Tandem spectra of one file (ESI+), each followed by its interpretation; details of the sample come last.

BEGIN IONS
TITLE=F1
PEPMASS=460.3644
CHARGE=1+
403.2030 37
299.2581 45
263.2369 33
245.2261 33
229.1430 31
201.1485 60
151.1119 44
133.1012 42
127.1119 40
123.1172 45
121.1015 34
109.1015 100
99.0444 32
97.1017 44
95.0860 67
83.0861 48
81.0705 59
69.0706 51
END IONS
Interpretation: C25H50NO6+; most likely C25H46O6 as [M+NH4]+. No structure assigned. Confidence 0.95. Observed at 12.1 min.
Peak formulas, by exact mass: 299.2581 C18H35O3+; 245.2261 C18H29+; 229.1430 C12H21O4+; 201.1485 C11H21O3+; 151.1119 C10H15O+; 133.1012 C10H13+; 127.1119 C8H15O+; 123.1172 C9H15+; 121.1015 C9H13+; 109.1015 C8H13+; 99.0444 C5H7O2+; 97.1017 C7H13+; 95.0860 C7H11+; 83.0861 C6H11+; 81.0705 C6H9+; 69.0706 C5H9+

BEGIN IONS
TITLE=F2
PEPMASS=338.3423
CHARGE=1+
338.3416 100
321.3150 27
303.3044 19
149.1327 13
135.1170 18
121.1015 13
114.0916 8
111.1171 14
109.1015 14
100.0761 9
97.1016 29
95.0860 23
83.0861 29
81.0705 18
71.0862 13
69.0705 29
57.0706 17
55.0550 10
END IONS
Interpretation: Composition C22H44NO+; not identified further. Confidence 1.00. Observed at 12.1 min.
Peak formulas, by exact mass: 338.3416 C22H44NO+ precursor; 321.3150 C22H41O+ (loss of NH3); 303.3044 C22H39+ (loss of H2O + NH3); 149.1327 C11H17+; 135.1170 C10H15+; 121.1015 C9H13+; 114.0916 C6H12NO+; 111.1171 C8H15+; 109.1015 C8H13+; 100.0761 C5H10NO+; 97.1016 C7H13+; 95.0860 C7H11+; 83.0861 C6H11+; 81.0705 C6H9+; 71.0862 C5H11+; 69.0705 C5H9+; 57.0706 C4H9+; 55.0550 C4H7+

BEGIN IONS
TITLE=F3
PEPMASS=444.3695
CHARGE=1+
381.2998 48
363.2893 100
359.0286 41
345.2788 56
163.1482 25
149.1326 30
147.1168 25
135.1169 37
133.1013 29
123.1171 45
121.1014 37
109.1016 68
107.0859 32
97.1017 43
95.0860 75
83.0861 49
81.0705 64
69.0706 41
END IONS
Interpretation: C25H50NO5+; most likely C25H46O5 as [M+NH4]+. No structure assigned. Confidence 0.98. Observed at 12.1 min.
Peak formulas, by exact mass: 381.2998 C23H41O4+ (loss of C2H9NO); 363.2893 C23H39O3+ (loss of C2H11NO2); 345.2788 C23H37O2+ (loss of C2H13NO3); 163.1482 C12H19+; 149.1326 C11H17+; 147.1168 C11H15+; 135.1169 C10H15+; 133.1013 C10H13+; 123.1171 C9H15+; 121.1014 C9H13+; 109.1016 C8H13+; 107.0859 C8H11+; 97.1017 C7H13+; 95.0860 C7H11+; 83.0861 C6H11+; 81.0705 C6H9+; 69.0706 C5H9+

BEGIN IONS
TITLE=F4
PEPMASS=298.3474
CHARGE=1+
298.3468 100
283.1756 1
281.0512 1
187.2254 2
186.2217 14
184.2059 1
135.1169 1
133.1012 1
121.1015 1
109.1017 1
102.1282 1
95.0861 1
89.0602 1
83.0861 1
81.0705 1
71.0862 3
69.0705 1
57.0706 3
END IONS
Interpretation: Composition C20H44N+; not identified further. Confidence 0.97. Observed at 12.1 min.
Peak formulas, by exact mass: 298.3468 C20H44N+ precursor; 186.2217 C12H28N+; 184.2059 C12H26N+; 102.1282 C6H16N+; 83.0861 C6H11+; 71.0862 C5H11+; 69.0705 C5H9+; 57.0706 C4H9+

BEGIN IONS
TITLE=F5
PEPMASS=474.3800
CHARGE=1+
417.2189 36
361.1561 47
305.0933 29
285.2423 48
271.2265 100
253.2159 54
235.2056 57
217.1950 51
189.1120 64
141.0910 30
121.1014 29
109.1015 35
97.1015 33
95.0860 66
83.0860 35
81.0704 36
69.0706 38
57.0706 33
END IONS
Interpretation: C26H52NO6+; most likely C26H48O6 as [M+NH4]+. No structure assigned. Confidence 0.94. Observed at 12.2 min.
Peak formulas, by exact mass: 285.2423 C17H33O3+; 271.2265 C16H31O3+; 253.2159 C16H29O2+; 235.2056 C16H27O+; 217.1950 C16H25+; 189.1120 C9H17O4+; 141.0910 C8H13O2+; 121.1014 C9H13+; 109.1015 C8H13+; 97.1015 C7H13+; 95.0860 C7H11+; 83.0860 C6H11+; 81.0704 C6H9+; 69.0706 C5H9+; 57.0706 C4H9+

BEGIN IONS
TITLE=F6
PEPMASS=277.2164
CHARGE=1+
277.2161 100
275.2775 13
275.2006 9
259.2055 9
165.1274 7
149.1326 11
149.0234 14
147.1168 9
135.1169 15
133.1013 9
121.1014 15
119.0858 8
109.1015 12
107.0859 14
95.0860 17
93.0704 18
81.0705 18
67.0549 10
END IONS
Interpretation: Composition C18H29O2+; not identified further. Confidence 1.00. Observed at 12.2 min.
Peak formulas, by exact mass: 277.2161 C18H29O2+ precursor; 259.2055 C18H27O+ (loss of H2O); 165.1274 C11H17O+; 149.1326 C11H17+; 147.1168 C11H15+; 135.1169 C10H15+; 133.1013 C10H13+; 121.1014 C9H13+; 119.0858 C9H11+; 109.1015 C8H13+; 107.0859 C8H11+; 95.0860 C7H11+; 93.0704 C7H9+; 81.0705 C6H9+; 67.0549 C5H7+

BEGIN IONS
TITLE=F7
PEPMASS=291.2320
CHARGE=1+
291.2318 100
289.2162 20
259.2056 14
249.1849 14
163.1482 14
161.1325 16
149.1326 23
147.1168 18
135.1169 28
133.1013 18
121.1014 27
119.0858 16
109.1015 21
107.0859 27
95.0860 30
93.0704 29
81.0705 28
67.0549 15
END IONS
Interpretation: Composition C19H31O2+; not identified further. Confidence 1.00. Observed at 12.2 min.
Peak formulas, by exact mass: 291.2318 C19H31O2+ precursor; 259.2056 C18H27O+ (loss of CH4O); 249.1849 C16H25O2+ (loss of C3H6); 163.1482 C12H19+; 161.1325 C12H17+; 149.1326 C11H17+; 147.1168 C11H15+; 135.1169 C10H15+; 133.1013 C10H13+; 121.1014 C9H13+; 119.0858 C9H11+; 109.1015 C8H13+; 107.0859 C8H11+; 95.0860 C7H11+; 93.0704 C7H9+; 81.0705 C6H9+; 67.0549 C5H7+

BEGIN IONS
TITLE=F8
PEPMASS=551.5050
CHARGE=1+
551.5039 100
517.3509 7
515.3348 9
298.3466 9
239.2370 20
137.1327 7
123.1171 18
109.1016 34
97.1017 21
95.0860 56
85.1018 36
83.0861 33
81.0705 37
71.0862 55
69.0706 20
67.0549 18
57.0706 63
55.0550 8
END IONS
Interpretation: Composition C35H67O4+; not identified further. Confidence 1.00. Observed at 12.2 min.
Peak formulas, by exact mass: 551.5039 C35H67O4+ precursor; 239.2370 C16H31O+; 137.1327 C10H17+; 123.1171 C9H15+; 109.1016 C8H13+; 97.1017 C7H13+; 95.0860 C7H11+; 85.1018 C6H13+; 83.0861 C6H11+; 81.0705 C6H9+; 71.0862 C5H11+; 69.0706 C5H9+; 67.0549 C5H7+; 57.0706 C4H9+; 55.0550 C4H7+

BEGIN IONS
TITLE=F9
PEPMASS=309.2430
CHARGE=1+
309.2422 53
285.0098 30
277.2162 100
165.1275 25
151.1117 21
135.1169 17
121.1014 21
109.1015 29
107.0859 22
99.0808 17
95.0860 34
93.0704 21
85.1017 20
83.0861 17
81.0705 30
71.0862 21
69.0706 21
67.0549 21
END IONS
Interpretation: Composition C19H33O3+; not identified further. Likely class: Fatty Acyls. Confidence 1.00. Observed at 12.2 min.
Peak formulas, by exact mass: 309.2422 C19H33O3+ precursor; 277.2162 C18H29O2+ (loss of CH4O); 165.1275 C11H17O+; 151.1117 C10H15O+; 135.1169 C10H15+; 121.1014 C9H13+; 109.1015 C8H13+; 107.0859 C8H11+; 99.0808 C6H11O+; 95.0860 C7H11+; 93.0704 C7H9+; 85.1017 C6H13+; 83.0861 C6H11+; 81.0705 C6H9+; 71.0862 C5H11+; 69.0706 C5H9+; 67.0549 C5H7+

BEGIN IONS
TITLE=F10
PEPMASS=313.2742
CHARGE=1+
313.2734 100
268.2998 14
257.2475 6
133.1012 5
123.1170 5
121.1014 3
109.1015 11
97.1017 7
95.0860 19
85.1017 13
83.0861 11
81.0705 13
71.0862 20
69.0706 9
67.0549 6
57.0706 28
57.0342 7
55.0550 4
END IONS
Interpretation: Composition C19H37O3+; not identified further. Likely class: Glycerolipids. Confidence 1.00. Observed at 12.2 min.
Peak formulas, by exact mass: 313.2734 C19H37O3+ precursor; 257.2475 C16H33O2+ (loss of C3H4O); 133.1012 C10H13+; 123.1170 C9H15+; 121.1014 C9H13+; 109.1015 C8H13+; 97.1017 C7H13+; 95.0860 C7H11+; 85.1017 C6H13+; 83.0861 C6H11+; 81.0705 C6H9+; 71.0862 C5H11+; 69.0706 C5H9+; 67.0549 C5H7+; 57.0706 C4H9+; 57.0342 C3H5O+; 55.0550 C4H7+

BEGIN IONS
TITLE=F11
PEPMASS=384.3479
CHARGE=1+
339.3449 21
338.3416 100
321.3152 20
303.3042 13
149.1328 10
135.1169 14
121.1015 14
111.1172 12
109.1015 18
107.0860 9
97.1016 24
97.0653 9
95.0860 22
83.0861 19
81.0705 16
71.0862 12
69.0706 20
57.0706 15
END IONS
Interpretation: C23H46NO3+; most likely C23H45NO3 as [M+H]+. No structure assigned. Confidence 0.94. Observed at 12.2 min.
Peak formulas, by exact mass: 338.3416 C22H44NO+ (loss of CH2O2); 321.3152 C22H41O+ (loss of CH5NO2); 303.3042 C22H39+ (loss of CH7NO3); 149.1328 C11H17+; 135.1169 C10H15+; 121.1015 C9H13+; 111.1172 C8H15+; 109.1015 C8H13+; 107.0860 C8H11+; 97.1016 C7H13+; 97.0653 C6H9O+; 95.0860 C7H11+; 83.0861 C6H11+; 81.0705 C6H9+; 71.0862 C5H11+; 69.0706 C5H9+; 57.0706 C4H9+
Candidates for C23H45NO3 [M+H]+, with the chance of each: 23-amino-23-oxotricosanoic acid, NC(=O)CCCCCCCCCCCCCCCCCCCCCC(=O)O (0.09); 2-amino-8-oxotricosanoic acid, CCCCCCCCCCCCCCCC(=O)CCCCCC(N)C(=O)O (0.05); not listed (0.86)

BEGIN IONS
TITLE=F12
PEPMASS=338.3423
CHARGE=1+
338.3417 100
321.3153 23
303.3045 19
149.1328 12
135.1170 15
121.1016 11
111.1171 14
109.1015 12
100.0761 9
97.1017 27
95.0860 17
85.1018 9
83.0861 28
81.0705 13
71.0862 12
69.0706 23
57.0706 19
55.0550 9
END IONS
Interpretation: Composition C22H44NO+; not identified further. Likely class: Fatty Acyls. Confidence 1.00. Observed at 12.2 min.
Peak formulas, by exact mass: 338.3417 C22H44NO+ precursor; 321.3153 C22H41O+ (loss of NH3); 303.3045 C22H39+ (loss of H2O + NH3); 149.1328 C11H17+; 135.1170 C10H15+; 121.1016 C9H13+; 111.1171 C8H15+; 109.1015 C8H13+; 100.0761 C5H10NO+; 97.1017 C7H13+; 95.0860 C7H11+; 85.1018 C6H13+; 83.0861 C6H11+; 81.0705 C6H9+; 71.0862 C5H11+; 69.0706 C5H9+; 57.0706 C4H9+; 55.0550 C4H7+

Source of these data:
Listed for the study as a whole: Synechococcus, environmental samples
Instrument: Q Exactive HF-X
Preparation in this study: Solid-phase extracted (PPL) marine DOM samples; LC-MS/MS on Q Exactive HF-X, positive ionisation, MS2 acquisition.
Method: positive mode, MS2, Q Exactive HF-X
Title: DOM Interlab-LCMS 2021 - lab 18
Tags: DOM, Interlab LCMS
